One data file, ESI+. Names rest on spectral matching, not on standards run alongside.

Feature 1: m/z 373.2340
67.0544 6 C5H7+
70.0652 5 C4H8N+
84.0809 100 C5H10N+
86.0601 8 C4H8NO+
100.1122 17 C6H14N+
111.0442 7 C6H7O2+
128.0708 10 C6H10NO2+
130.0866 36 C6H12NO2+
182.1545 19 C11H20NO+ (loss of C7H13NO5)
210.1495 47 C12H20NO2+ (loss of C6H13NO4)
211.1528 7
228.1598 15 C12H22NO3+ (loss of C6H11NO3)
245.1132 8 C10H17N2O5+ (loss of C8H16O)
337.2125 25 C18H29N2O4+ (loss of 2 H2O)
338.2175 5
355.2235 30 C18H31N2O5+ (loss of H2O)
356.2264 7
373.2353 8 precursor
Identity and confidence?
Likely formula C18H32N2O6 ([M+H]+, ion C18H33N2O6+). Eluted at 21.3 min. Collision energy 53.
Candidates for C18H32N2O6 [M+H]+, with the chance of each: O=C(O)CCCCC(=O)NCCCCCCNC(=O)CCCCC(=O)O (25%) | other (75%)

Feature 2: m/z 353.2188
56.0498 6 C3H6N+
67.0545 8 C5H7+
68.0497 8 C4H6N+
70.0653 8 C4H8N+
84.0809 100 C5H10N+
85.0842 5
95.0605 24 C5H7N2+
130.0865 22 C6H12NO2+
179.1182 14 C10H15N2O+ (loss of C7H14N2O3)
196.0976 16 C10H14NO3+ (loss of C7H15N3O)
223.1084 10 C11H15N2O3+ (loss of C6H14N2O)
224.1398 16 C11H18N3O2+ (loss of C6H11NO2)
225.1030 5 C14H13N2O+ (loss of C3H16N2O3)
273.1601 12 C16H21N2O2+ (loss of CH8N2O2)
307.1661 7 C16H23N2O4+ (loss of CH6N2)
308.1980 16 C16H26N3O3+ (loss of CH3NO)
336.1935 23 C17H26N3O4+ (loss of NH3)
353.2202 70 precursor
Identity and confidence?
Tentative composition C17H29N4O4+. Eluted at 21.1 min. Collision energy 53.

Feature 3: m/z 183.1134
56.9651 7
70.0653 3 C4H8N+ (loss of C5H7NO2)
80.0496 4 C5H6N+ (loss of C4H9NO2)
84.0809 4 C5H10N+ (loss of C4H5NO2)
94.0529 3
95.0607 3 C5H7N2+ (loss of C4H8O2)
99.9708 3
107.0605 5 C6H7N2+ (loss of C3H8O2)
108.0684 20 C6H8N2+•
109.0765 15 C6H9N2+ (loss of C3H6O2)
117.9815 6
121.0762 6 C7H9N2+ (loss of C2H6O2)
122.0843 6
123.0919 63 C7H11N2+ (loss of C2H4O2)
124.0953 5
135.9921 6
165.1027 3 C9H13N2O+ (loss of H2O)
183.1134 100 precursor
Best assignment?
Tentative composition C9H15N2O2+. Eluted at 21.2 min. Collision energy 53.

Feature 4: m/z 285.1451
67.0545 3 C5H7+
68.0497 3 C4H6N+
70.0653 10 C4H8N+
72.0810 4 C4H10N+
80.0496 6 C5H6N+
82.0653 2 C5H8N+
84.0809 25 C5H10N+
94.0653 7 C6H8N+ (loss of C7H13NO5)
107.0605 6 C6H7N2+ (loss of C7H14O5)
121.0763 20 C7H9N2+ (loss of C6H12O5)
130.0867 7 C6H12NO2+ (loss of C7H9NO3)
135.0920 3 C8H11N2+ (loss of C5H10O5)
195.1135 27 C10H15N2O2+ (loss of C3H6O3)
196.1174 3
221.1653 3
239.1758 3
266.1872 4
285.1449 100 precursor
Which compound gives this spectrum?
Composition C13H21N2O5+; not identified further. Eluted at 21.1 min. Collision energy 53.

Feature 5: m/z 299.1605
56.0498 4 C3H6N+
67.0545 6 C5H7+
70.0653 5 C4H8N+
80.0496 4 C5H6N+
84.0810 73 C5H10N+
85.0842 5
86.0602 4 C4H8NO+
107.0606 5 C6H7N2+ (loss of C8H16O5)
121.0764 7 C7H9N2+ (loss of C7H14O5)
130.0866 22 C6H12NO2+ (loss of C8H11NO3)
170.0816 15 C8H12NO3+ (loss of C6H11NO2)
193.1094 5
209.1289 10 C11H17N2O2+ (loss of C3H6O3)
239.1133 11
241.1187 5 C11H17N2O4+ (loss of C3H6O)
253.1550 9 C13H21N2O3+ (loss of CH2O2)
254.1371 4
299.1600 100 precursor
Annotation?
Composition C14H23N2O5+; not identified further. Class: Carboxylic acids and derivatives. Eluted at 21.2 min. Collision energy 53.

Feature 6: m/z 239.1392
56.0498 5 C3H6N+ (loss of C9H13NO3)
65.0388 4 C5H5+ (loss of C7H14N2O3)
67.0544 5 C5H7+ (loss of C7H12N2O3)
84.0809 100 C5H10N+ (loss of C7H9NO3)
85.0843 5
92.0496 3
110.0603 49 C6H8NO+ (loss of C6H11NO2)
111.0635 3
130.0866 38 C6H12NO2+ (loss of C6H7NO)
131.0900 3
239.1396 35 precursor
Annotation?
Composition C12H19N2O3+; not identified further. Eluted at 21.2 min. Collision energy 53.

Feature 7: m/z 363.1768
59.0494 3 C3H7O+
68.0497 2 C4H6N+
70.0653 3 C4H8N+
80.0497 3 C5H6N+
84.0809 8 C5H10N+
95.0605 4 C5H7N2+
109.0762 2 C6H9N2+
123.0556 4 C6H7N2O+
130.0862 2 C6H12NO2+
183.1133 3 C9H15N2O2+ (loss of C6H12O6)
201.1230 2 C9H17N2O3+ (loss of C6H10O5)
214.0954 2 C9H14N2O4+•
235.1082 2 C12H15N2O3+ (loss of C3H12O5)
244.1419 3
272.1369 3 C12H20N2O5+•
273.1450 22 C12H21N2O5+ (loss of C3H6O3)
274.1485 3
363.1767 100 precursor
Annotation?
Best formula C15H26N2O8 as [M+H]+; not identified further. Eluted at 21.3 min. Collision energy 53.

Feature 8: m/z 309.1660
56.0498 5 C3H6N+
67.0544 4 C5H7+
68.0497 3
70.0653 16 C4H8N+
82.0651 5 C5H8N+
84.0809 100 C5H10N+
85.0843 6
95.0605 7 C5H7N2+
96.0809 4 C6H10N+
98.0966 45 C6H12N+
128.0708 18 C6H10NO2+ (loss of C6H15NO5)
130.0866 13 C6H12NO2+ (loss of C6H13NO5)
142.0866 34 C7H12NO2+ (loss of C5H13NO5)
143.0901 3
159.1132 72 C7H15N2O2+ (loss of C5H10O5)
160.1168 5
265.1551 5
309.1664 82 precursor
Which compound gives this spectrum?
Composition C12H25N2O7+; not identified further. Class: Carboxylic acids and derivatives. Eluted at 21.3 min. Collision energy 53.

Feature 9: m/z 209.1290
56.0498 3
58.0654 9 C3H8N+ (loss of C8H9NO2)
67.0545 5 C5H7+ (loss of C6H10N2O2)
70.0654 4 C4H8N+ (loss of C7H9NO2)
80.0497 21 C5H6N+ (loss of C6H11NO2)
84.0810 81 C5H10N+ (loss of C6H7NO2)
85.0650 2
85.0842 5
130.0866 35 C6H12NO2+ (loss of C5H5N)
131.0901 2
133.0763 7 C8H9N2+ (loss of C3H8O2)
147.0920 3 C9H11N2+ (loss of C2H6O2)
149.1078 2
159.0918 2
180.1026 2
191.1186 4 C11H15N2O+ (loss of H2O)
209.1291 100 precursor
Identity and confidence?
Composition C11H17N2O2+; not identified further. Class: Carboxylic acids and derivatives. Eluted at 21.2 min. Collision energy 53.

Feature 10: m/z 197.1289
70.0653 6 C4H8N+ (loss of C6H9NO2)
72.0810 4
79.0544 4
80.0497 4
84.0810 5 C5H10N+ (loss of C5H7NO2)
91.0544 4
106.0652 3
124.0760 7 C7H10NO+ (loss of C3H7NO)
132.9662 7
133.0525 10 C8H7NO+•
134.0967 3
136.0761 14 C8H10NO+ (loss of C2H7NO)
150.9769 7
162.0916 13 C10H12NO+ (loss of H2O + NH3)
179.1188 3
180.1024 100 C10H14NO2+ (loss of NH3)
181.1067 11
197.1291 34 precursor
What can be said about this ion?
Composition C10H17N2O2+; not identified further. Eluted at 21.3 min. Collision energy 53.

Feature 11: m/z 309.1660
56.0498 6 C3H6N+
67.0545 4 C5H7+
68.0496 3
70.0653 17 C4H8N+
82.0654 5 C5H8N+
84.0809 100 C5H10N+
85.0843 5
95.0606 4 C5H7N2+
96.0809 3
98.0966 40 C6H12N+
128.0709 16 C6H10NO2+ (loss of C6H15NO5)
130.0866 13 C6H12NO2+ (loss of C6H13NO5)
142.0867 33 C7H12NO2+ (loss of C5H13NO5)
143.0904 3
159.1132 73 C7H15N2O2+ (loss of C5H10O5)
160.1169 5
265.1546 4
309.1664 84 precursor
What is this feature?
Likely formula C12H24N2O7 ([M+H]+, ion C12H25N2O7+). Class: Carboxylic acids and derivatives. Eluted at 21.3 min. Collision energy 53.
Candidates for C12H24N2O7 [M+H]+, with the chance of each: fructosyl-lysine, NC(CCCCNCC(=O)C(O)C(O)C(O)CO)C(=O)O (16%) | e-Fructoselysine, NC(CCCCNCC1(O)OC(CO)C(O)C1O)C(=O)O (5%) | NC(CCCCNCC1(O)OCC(O)C(O)C1O)C(=O)O (4%) | NCCCCC(NCC1(O)OCC(O)C(O)C1O)C(=O)O (3%) | other (72%)

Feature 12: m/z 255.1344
56.0499 2 C3H6N+ (loss of C9H13NO4)
67.0544 3 C5H7+ (loss of C7H12N2O4)
70.0653 3 C4H8N+ (loss of C8H11NO4)
80.0496 3 C5H6N+ (loss of C7H13NO4)
84.0809 33 C5H10N+ (loss of C7H9NO4)
85.0842 2
107.0606 10 C6H7N2+ (loss of C6H12O4)
121.0765 2 C7H9N2+ (loss of C5H10O4)
126.0552 13 C6H8NO2+ (loss of C6H11NO2)
130.0866 10 C6H12NO2+ (loss of C6H7NO2)
132.0686 2
136.0637 4 C7H8N2O+•
164.0950 2
165.1027 15 C9H13N2O+ (loss of C3H6O3)
166.1063 2
210.1133 2 C11H16NO3+ (loss of CH3NO)
237.1229 3 C12H17N2O3+ (loss of H2O)
255.1344 100 precursor
Best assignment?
Tentative composition C12H19N2O4+. Class: Carboxylic acids and derivatives. Eluted at 21.3 min. Collision energy 53.
Candidates for C12H18N2O4 [M+H]+, with the chance of each: Pyridosine, Cc1cc(=O)c(O)cn1CCCCC(N)C(=O)O (14%) | Furosine, NC(CCCCNCC(=O)c1ccco1)C(=O)O (6%) | other (80%)

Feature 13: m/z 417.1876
56.0498 6 C3H6N+
67.0545 6 C5H7+
80.0496 6 C5H6N+
84.0809 100 C5H10N+
85.0842 4
96.0445 7 C5H6NO+
108.0446 28 C6H6NO+
109.0763 6 C6H9N2+
110.0602 9 C6H8NO+
120.0446 10 C7H6NO+
130.0865 33 C6H12NO2+
134.0604 4
146.0603 6 C9H8NO+
163.0630 4
254.1025 16 C12H16NO5+ (loss of C6H13NO4)
270.0974 14 C12H16NO6+ (loss of C6H13NO3)
289.1409 4 C12H21N2O6+ (loss of C6H8O3)
417.1895 68 precursor
What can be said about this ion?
Ion C18H29N2O9+; neutral C18H28N2O9, RDBE 6; structure open. Eluted at 21.3 min. Collision energy 53.

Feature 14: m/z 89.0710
60.0447 10 C2H6NO+ (loss of CH3N)
70.0654 10
71.0493 2
72.0446 100 C3H6NO+ (loss of NH3)
72.0810 34
73.0478 4
89.0711 16 precursor
What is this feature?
Likely formula C3H8N2O ([M+H]+, ion C3H9N2O+). Eluted at 21.3 min. Collision energy 53.
Candidates for C3H8N2O [M+H]+, with the chance of each: beta-alaninamide, NCCC(N)=O (19%) | other (81%)

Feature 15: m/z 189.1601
56.0498 4
58.0654 2
60.0811 41 C3H10N+ protonated trimethylamine
67.0545 7
70.0653 4
84.0446 3
84.0809 100 C5H10N+ (loss of C4H11NO2)
85.0842 5
112.0395 2
129.0661 16
130.0866 66 C6H12NO2+ (loss of C3H9N)
131.0901 4
144.1389 3 C8H18NO+ (loss of CH3NO)
189.1603 50 precursor
Best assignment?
Level 2: Nepsilon,nepsilon,nepsilon-trimethyllysine | C9H20N2O2 | [M+H]+ | C[N+](C)(C)CCCCC(N)C(=O)[O-]. Eluted at 21.3 min. Collision energy 53.

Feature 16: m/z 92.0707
56.0498 56 C3H6N+ (loss of 2 H2O)
57.0337 2
57.0531 3
74.0602 96 C3H8NO+ (loss of H2O)
75.0443 3
75.0636 4
92.0708 100 precursor
Which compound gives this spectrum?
Likely formula C3H9NO2 ([M+H]+, ion C3H10NO2+). Eluted at 21.4 min. Collision energy 53.
Candidates for C3H9NO2 [M+H]+, with the chance of each: Serinol, NC(CO)CO (37%) | 3-aminopropane-1,2-diol, NCC(O)CO (21%) | other (42%)

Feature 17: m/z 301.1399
68.0497 5 C4H6N+
70.0653 18 C4H8N+
72.0809 6 C4H10N+
80.0496 5 C5H6N+
82.0653 5 C5H8N+
84.0809 23 C5H10N+
86.0601 5 C4H8NO+
94.0653 4 C6H8N+
121.0766 4 C7H9N2+ (loss of C6H12O6)
130.0866 6 C6H12NO2+ (loss of C7H9NO4)
137.0713 12 C7H9N2O+ (loss of C6H12O5)
149.0715 4 C8H9N2O+ (loss of C5H12O5)
211.1082 25 C10H15N2O3+ (loss of C3H6O3)
228.1109 16 C10H16N2O4+•
241.1181 5 C11H17N2O4+ (loss of C2H4O2)
283.1348 4
284.1625 4
301.1393 100 precursor
Annotation?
Composition C13H21N2O6+; not identified further. Eluted at 21.2 min. Collision energy 53.

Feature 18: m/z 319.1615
60.0559 10
70.0653 70 C4H8N+
71.0687 3
84.0809 9 C5H10N+
114.0665 6 C4H8N3O+
116.0708 14 C5H10NO2+
144.0658 3 C6H10NO3+ (loss of C6H13N3O3)
158.0929 4 C6H12N3O2+ (loss of C6H11NO4)
166.0979 3
175.1195 20 C6H15N4O2+ (loss of C6H8O4)
186.0882 4 C7H12N3O3+ (loss of C5H11NO3)
204.0984 13 C7H14N3O4+ (loss of C5H9NO2)
228.1426 3
229.1307 4 C9H17N4O3+ (loss of C3H6O3)
256.1299 3
301.1512 17 C12H21N4O5+ (loss of H2O)
302.1554 3
319.1615 100 precursor
What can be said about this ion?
Likely formula C12H22N4O6 ([M+H]+, ion C12H23N4O6+). Eluted at 21.3 min. Collision energy 53.
Candidates for C12H22N4O6 [M+H]+, with the chance of each: Imidazolone A, NC(CCCN=C1NC(=O)C(CC(O)C(O)CO)N1)C(=O)O (11%) | NC1=NC(CC(O)C(O)CO)C(=O)N1CCCC(N)C(=O)O (10%) | NC(CCCN=C1NC(C(=O)O)CC(C(O)CO)N1)C(=O)O (in silico) (3%) | NC(CCCN=C1NCC(C(=O)C(O)C(O)CO)N1)C(=O)O (in silico) (3%) | other (73%)

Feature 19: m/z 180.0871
56.9651 54
70.0653 20 C4H8N+ (loss of C2H6O5)
72.0810 51 C4H10N+ (loss of C2H4O5)
80.0495 8 C5H6N+ (loss of CH8O5)
82.0652 10 C5H8N+ (loss of CH6O5)
94.0653 9
96.0445 14 C5H6NO+ (loss of CH8O4)
97.0285 8 C5H5O2+ (loss of CH9NO3)
97.9913 9
98.0602 8 C5H8NO+ (loss of CH6O4)
115.0391 14 C5H7O3+ (loss of CH7NO2)
116.0022 11
126.0553 24 C6H8NO2+ (loss of 3 H2O)
136.1124 14
144.0660 42 C6H10NO3+ (loss of 2 H2O)
153.1391 9
162.0765 100 C6H12NO4+ (loss of H2O)
180.0871 11 precursor
Annotation?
Likely formula C6H13NO5 ([M+H]+, ion C6H14NO5+). Eluted at 21.3 min. Collision energy 53.
Candidates for C6H13NO5 [M+H]+, with the chance of each: Glucosamine, NC1C(O)OC(CO)C(O)C1O (7%) | 3-amino-3-deoxy-glucopyranose, NC1C(O)C(O)OC(CO)C1O (7%) | 6-iminohexane-1,2,3,4,5-pentol, N=CC(O)C(O)C(O)C(O)CO (7%) | 2-amino-3,4,5,6-tetrahydroxyhexanal, NC(C=O)C(O)C(O)C(O)CO (5%) | other (74%)

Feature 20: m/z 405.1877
56.0495 6 C3H6N+
67.0544 8 C5H7+
68.0494 5 C4H6N+
70.0655 12 C4H8N+
80.0493 5 C5H6N+
84.0810 100 C5H10N+
85.0842 8
92.0401 5
100.0754 4 C5H10NO+
109.0757 5 C6H9N2+
130.0867 32 C6H12NO2+
137.0709 4 C7H9N2O+
153.1021 5 C8H13N2O+
243.1330 4
273.1457 9 C12H21N2O5+ (loss of C5H8O4)
275.1233 7 C11H19N2O6+ (loss of C6H10O3)
315.1558 10 C14H23N2O6+ (loss of C3H6O3)
405.1861 99 precursor
Annotation?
Tentative composition C17H29N2O9+. Class: Carboxylic acids and derivatives. Eluted at 21.2 min. Collision energy 53.

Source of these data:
Study organism: Mus musculus
MS platform: Thermo Q Exactive Orbitrap
Sample: material: Feces; chromatography: HILIC; Merck SeQuant ZIC-pHILIC (150 x 2.1mm,5um)
Project: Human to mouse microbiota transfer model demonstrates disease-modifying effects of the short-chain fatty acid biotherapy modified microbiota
